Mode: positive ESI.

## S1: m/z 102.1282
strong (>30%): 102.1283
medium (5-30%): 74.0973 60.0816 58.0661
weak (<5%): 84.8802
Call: Composition C6H16N+; not identified further. Confidence 1.00. RT 167 s. Collision energy 35.
Annotated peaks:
  58.0661 = C3H8N+ loss of C3H8
  60.0816 = C3H10N+ loss of C3H6
  74.0973 = C4H12N+ loss of C2H4
  102.1283 = C6H16N+ precursor

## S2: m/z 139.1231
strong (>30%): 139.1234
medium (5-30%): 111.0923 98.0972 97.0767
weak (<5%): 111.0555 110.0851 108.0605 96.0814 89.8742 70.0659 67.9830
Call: Composition C8H15N2+; not identified further. Confidence 1.00. RT 169 s. Collision energy 35.
Annotated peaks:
  70.0659 = C4H8N+ loss of C4H7N
  96.0814 = C6H10N+ loss of C2H5N
  97.0767 = C5H9N2+ loss of C3H6
  98.0972 = C6H12N+ loss of C2H3N
  111.0923 = C6H11N2+ loss of C2H4
  139.1234 = C8H15N2+ precursor

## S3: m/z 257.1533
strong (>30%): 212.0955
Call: No confident match or formula. RT 174 s. Collision energy 35.

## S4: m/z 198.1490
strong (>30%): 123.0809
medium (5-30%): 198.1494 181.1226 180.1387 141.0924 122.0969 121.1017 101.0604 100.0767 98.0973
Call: Composition C11H20NO2+; not identified further. Confidence 1.00. RT 177 s. Collision energy 35.
Annotated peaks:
  98.0973 = C6H12N+
  100.0767 = C5H10NO+ loss of C6H10O
  101.0604 = C5H9O2+ loss of C6H11N
  121.1017 = C9H13+ loss of C2H7NO2
  122.0969 = C8H12N+ loss of C3H8O2
  123.0809 = C8H11O+ loss of C3H9NO
  141.0924 = C8H13O2+ loss of C3H7N
  180.1387 = C11H18NO+ loss of H2O
  181.1226 = C11H17O2+ loss of NH3
  198.1494 = C11H20NO2+ precursor

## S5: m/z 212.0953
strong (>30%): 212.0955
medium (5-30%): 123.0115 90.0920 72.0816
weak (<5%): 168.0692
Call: Composition C7H18NO4S+; not identified further. Confidence 1.00. RT 179 s. Collision energy 35.
Annotated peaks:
  72.0816 = C4H10N+
  90.0920 = C4H12NO+
  123.0115 = C3H7O3S+ loss of C4H11NO
  168.0692 = C5H14NO3S+ loss of C2H4O
  212.0955 = C7H18NO4S+ precursor
Ranked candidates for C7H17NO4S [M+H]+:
  0.30 C[N+](C)(CCO)CCCS(=O)(=O)[O-]
  0.70 something else

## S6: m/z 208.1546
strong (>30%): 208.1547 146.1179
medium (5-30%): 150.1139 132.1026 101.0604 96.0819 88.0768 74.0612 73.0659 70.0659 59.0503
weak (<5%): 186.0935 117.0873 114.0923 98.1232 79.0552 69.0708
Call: Composition C9H22NO4+; not identified further. Confidence 1.00. RT 184 s. Collision energy 35.
Annotated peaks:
  59.0503 = C3H7O+
  69.0708 = C5H9+
  70.0659 = C4H8N+
  73.0659 = C4H9O+
  74.0612 = C3H8NO+
  79.0552 = C6H7+
  88.0768 = C4H10NO+
  96.0819 = C6H10N+
  101.0604 = C5H9O2+
  114.0923 = C6H12NO+ loss of C3H10O3
  132.1026 = C6H14NO2+ loss of C3H8O2
  146.1179 = C7H16NO2+ loss of C2H6O2
  150.1139 = C6H16NO3+ loss of C3H6O
  208.1547 = C9H22NO4+ precursor
Ranked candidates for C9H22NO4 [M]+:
  0.19 tris(2-hydroxyethyl)-(2-hydroxypropyl)azanium, CC(O)C[N+](CCO)(CCO)CCO
  0.81 something else

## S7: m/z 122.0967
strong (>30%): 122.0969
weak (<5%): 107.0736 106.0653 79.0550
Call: Likely formula C8H11N ([M+H]+, ion C8H12N+). Confidence 0.95. RT 189 s. Collision energy 35.
Annotated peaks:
  79.0550 = C6H7+ loss of C2H5N
  106.0653 = C7H8N+ loss of CH4
  122.0969 = C8H12N+ precursor
Ranked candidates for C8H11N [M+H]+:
  0.21 2,4,6-Trimethylpyridine, Cc1cc(C)nc(C)c1
  0.04 2,3,6-trimethylpyridine, Cc1ccc(C)c(C)n1
  0.75 something else

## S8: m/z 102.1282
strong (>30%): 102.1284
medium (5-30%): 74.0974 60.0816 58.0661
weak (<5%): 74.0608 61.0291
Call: Composition C6H16N+; not identified further. Confidence 1.00. RT 189 s. Collision energy 35.
Annotated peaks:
  58.0661 = C3H8N+ loss of C3H8
  60.0816 = C3H10N+ loss of C3H6
  74.0974 = C4H12N+ loss of C2H4
  102.1284 = C6H16N+ precursor

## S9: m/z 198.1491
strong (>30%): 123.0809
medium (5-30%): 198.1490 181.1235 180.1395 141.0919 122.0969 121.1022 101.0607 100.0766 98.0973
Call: Composition C11H20NO2+; not identified further. Confidence 1.00. RT 198 s. Collision energy 35.
Annotated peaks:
  98.0973 = C6H12N+
  100.0766 = C5H10NO+ loss of C6H10O
  101.0607 = C5H9O2+ loss of C6H11N
  121.1022 = C9H13+ loss of C2H7NO2
  122.0969 = C8H12N+ loss of C3H8O2
  123.0809 = C8H11O+ loss of C3H9NO
  141.0919 = C8H13O2+ loss of C3H7N
  180.1395 = C11H18NO+ loss of H2O
  181.1235 = C11H17O2+ loss of NH3
  198.1490 = C11H20NO2+ precursor

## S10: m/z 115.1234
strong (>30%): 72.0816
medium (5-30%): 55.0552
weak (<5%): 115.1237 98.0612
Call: Composition C6H15N2+; not identified further. Confidence 0.99. RT 203 s. Collision energy 35.
Annotated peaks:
  55.0552 = C4H7+ loss of C2H8N2
  72.0816 = C4H10N+ loss of C2H5N
  115.1237 = C6H15N2+ precursor
Ranked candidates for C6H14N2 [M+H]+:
  0.08 1-ethylpiperazine, CCN1CCNCC1
  0.04 1,2-diethyl-3-methyldiaziridine, CCN1C(C)N1CC
  0.88 something else

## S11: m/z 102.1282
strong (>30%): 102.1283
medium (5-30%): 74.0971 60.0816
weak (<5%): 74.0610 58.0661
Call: Composition C6H16N+; not identified further. Confidence 1.00. RT 211 s. Collision energy 35.
Annotated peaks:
  58.0661 = C3H8N+ loss of C3H8
  60.0816 = C3H10N+ loss of C3H6
  74.0971 = C4H12N+ loss of C2H4
  102.1283 = C6H16N+ precursor

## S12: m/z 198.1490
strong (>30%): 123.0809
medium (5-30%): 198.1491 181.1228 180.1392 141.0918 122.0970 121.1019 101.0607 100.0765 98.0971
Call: Composition C11H20NO2+; not identified further. Confidence 1.00. RT 220 s. Collision energy 35.
Annotated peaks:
  98.0971 = C6H12N+
  100.0765 = C5H10NO+ loss of C6H10O
  101.0607 = C5H9O2+ loss of C6H11N
  121.1019 = C9H13+ loss of C2H7NO2
  122.0970 = C8H12N+ loss of C3H8O2
  123.0809 = C8H11O+ loss of C3H9NO
  141.0918 = C8H13O2+ loss of C3H7N
  180.1392 = C11H18NO+ loss of H2O
  181.1228 = C11H17O2+ loss of NH3
  198.1491 = C11H20NO2+ precursor

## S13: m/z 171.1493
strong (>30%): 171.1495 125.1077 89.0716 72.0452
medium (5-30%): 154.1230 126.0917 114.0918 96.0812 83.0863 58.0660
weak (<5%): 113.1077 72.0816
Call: Likely formula C9H18N2O ([M+H]+, ion C9H19N2O+). Confidence 0.72. RT 228 s. Collision energy 35.
Annotated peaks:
  58.0660 = C3H8N+
  72.0452 = C3H6NO+ loss of C6H13N
  72.0816 = C4H10N+ loss of C5H9NO
  83.0863 = C6H11+ loss of C3H8N2O
  89.0716 = C3H9N2O+ loss of C6H10
  96.0812 = C6H10N+ loss of C3H9NO
  113.1077 = C6H13N2+ loss of C3H6O
  114.0918 = C6H12NO+ loss of C3H7N
  125.1077 = C7H13N2+ loss of C2H6O
  126.0917 = C7H12NO+ loss of C2H7N
  154.1230 = C9H16NO+ loss of NH3
  171.1495 = C9H19N2O+ precursor
Ranked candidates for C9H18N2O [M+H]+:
  0.13 6-amino-N-cyclopropylhexanamide, NCCCCCC(=O)NC1CC1
  0.87 something else

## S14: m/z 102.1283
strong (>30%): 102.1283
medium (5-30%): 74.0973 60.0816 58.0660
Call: Composition C6H16N+; not identified further. Confidence 1.00. RT 233 s. Collision energy 35.
Annotated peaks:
  58.0660 = C3H8N+ loss of C3H8
  60.0816 = C3H10N+ loss of C3H6
  74.0973 = C4H12N+ loss of C2H4
  102.1283 = C6H16N+ precursor

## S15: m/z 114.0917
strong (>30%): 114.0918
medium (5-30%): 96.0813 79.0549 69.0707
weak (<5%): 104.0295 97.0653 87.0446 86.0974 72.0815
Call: Likely formula C6H11NO ([M+H]+, ion C6H12NO+). Confidence 0.88. RT 238 s. Collision energy 35.
Annotated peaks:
  69.0707 = C5H9+ loss of CH3NO
  72.0815 = C4H10N+ loss of C2H2O
  79.0549 = C6H7+ loss of H2O + NH3
  86.0974 = C5H12N+ loss of CO
  96.0813 = C6H10N+ loss of H2O
  97.0653 = C6H9O+ loss of NH3
  114.0918 = C6H12NO+ precursor
Ranked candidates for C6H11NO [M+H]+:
  0.35 Caprolactam, OC1=NCCCCC1
  0.65 something else

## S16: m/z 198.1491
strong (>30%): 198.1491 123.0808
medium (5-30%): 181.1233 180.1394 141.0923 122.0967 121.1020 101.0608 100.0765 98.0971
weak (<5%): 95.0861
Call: Composition C11H20NO2+; not identified further. Confidence 1.00. RT 242 s. Collision energy 35.
Annotated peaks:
  95.0861 = C7H11+
  98.0971 = C6H12N+
  100.0765 = C5H10NO+ loss of C6H10O
  101.0608 = C5H9O2+ loss of C6H11N
  121.1020 = C9H13+ loss of C2H7NO2
  122.0967 = C8H12N+ loss of C3H8O2
  123.0808 = C8H11O+ loss of C3H9NO
  141.0923 = C8H13O2+ loss of C3H7N
  180.1394 = C11H18NO+ loss of H2O
  181.1233 = C11H17O2+ loss of NH3
  198.1491 = C11H20NO2+ precursor

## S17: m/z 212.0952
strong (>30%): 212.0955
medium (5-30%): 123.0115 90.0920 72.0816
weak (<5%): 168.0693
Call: Composition C7H18NO4S+; not identified further. Confidence 1.00. RT 245 s. Collision energy 35.
Annotated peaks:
  72.0816 = C4H10N+
  90.0920 = C4H12NO+
  123.0115 = C3H7O3S+ loss of C4H11NO
  168.0693 = C5H14NO3S+ loss of C2H4O
  212.0955 = C7H18NO4S+ precursor
Ranked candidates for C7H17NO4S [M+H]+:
  0.30 C[N+](C)(CCO)CCCS(=O)(=O)[O-]
  0.70 something else

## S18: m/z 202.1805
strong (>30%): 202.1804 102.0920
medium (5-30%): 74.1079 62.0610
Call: Composition C11H24NO2+; not identified further. Confidence 0.93. RT 248 s. Collision energy 35.
Annotated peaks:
  62.0610 = C2H8NO+
  102.0920 = C5H12NO+
  202.1804 = C11H24NO2+ precursor
Ranked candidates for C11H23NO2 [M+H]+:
  0.30 4-Hydroxy-1-(2-hydroxyethyl)-2,2,6,6-tetramethylpiperidine, CC1(C)CC(O)CC(C)(C)N1CCO
  0.70 something else

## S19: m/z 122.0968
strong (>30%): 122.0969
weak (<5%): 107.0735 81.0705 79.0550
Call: Composition C8H12N+; not identified further. Confidence 1.00. RT 255 s. Collision energy 35.
Annotated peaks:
  79.0550 = C6H7+ loss of C2H5N
  81.0705 = C6H9+ loss of C2H3N
  122.0969 = C8H12N+ precursor

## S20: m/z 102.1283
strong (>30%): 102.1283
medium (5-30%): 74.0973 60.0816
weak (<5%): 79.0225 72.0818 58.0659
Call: Composition C6H16N+; not identified further. Class: Organonitrogen compounds. Confidence 1.00. RT 255 s. Collision energy 35.
Annotated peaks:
  58.0659 = C3H8N+ loss of C3H8
  60.0816 = C3H10N+ loss of C3H6
  72.0818 = C4H10N+ loss of C2H6
  74.0973 = C4H12N+ loss of C2H4
  102.1283 = C6H16N+ precursor

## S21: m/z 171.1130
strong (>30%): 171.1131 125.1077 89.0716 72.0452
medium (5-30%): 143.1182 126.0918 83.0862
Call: Composition C8H15N2O2+; not identified further. Confidence 0.99. RT 263 s. Collision energy 35.
Annotated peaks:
  72.0452 = C3H6NO+ loss of C5H9NO
  83.0862 = C6H11+ loss of C2H4N2O2
  89.0716 = C3H9N2O+ loss of C5H6O
  125.1077 = C7H13N2+ loss of CH2O2
  126.0918 = C7H12NO+ loss of CH3NO
  143.1182 = C7H15N2O+ loss of CO
  171.1131 = C8H15N2O2+ precursor

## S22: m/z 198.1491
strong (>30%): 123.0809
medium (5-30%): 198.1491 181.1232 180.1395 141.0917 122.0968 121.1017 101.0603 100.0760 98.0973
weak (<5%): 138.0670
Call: Composition C11H20NO2+; not identified further. Confidence 1.00. RT 265 s. Collision energy 35.
Annotated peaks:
  98.0973 = C6H12N+
  100.0760 = C5H10NO+ loss of C6H10O
  101.0603 = C5H9O2+ loss of C6H11N
  121.1017 = C9H13+ loss of C2H7NO2
  122.0968 = C8H12N+ loss of C3H8O2
  123.0809 = C8H11O+ loss of C3H9NO
  141.0917 = C8H13O2+ loss of C3H7N
  180.1395 = C11H18NO+ loss of H2O
  181.1232 = C11H17O2+ loss of NH3
  198.1491 = C11H20NO2+ precursor

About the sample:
Sample origin: Mus musculus
Mass spectrometer: Thermo Q Exactive Orbitrap
Run details: treatment: IL-2 and IL-15 stimulation; material: primary NK cells from spleen
Project: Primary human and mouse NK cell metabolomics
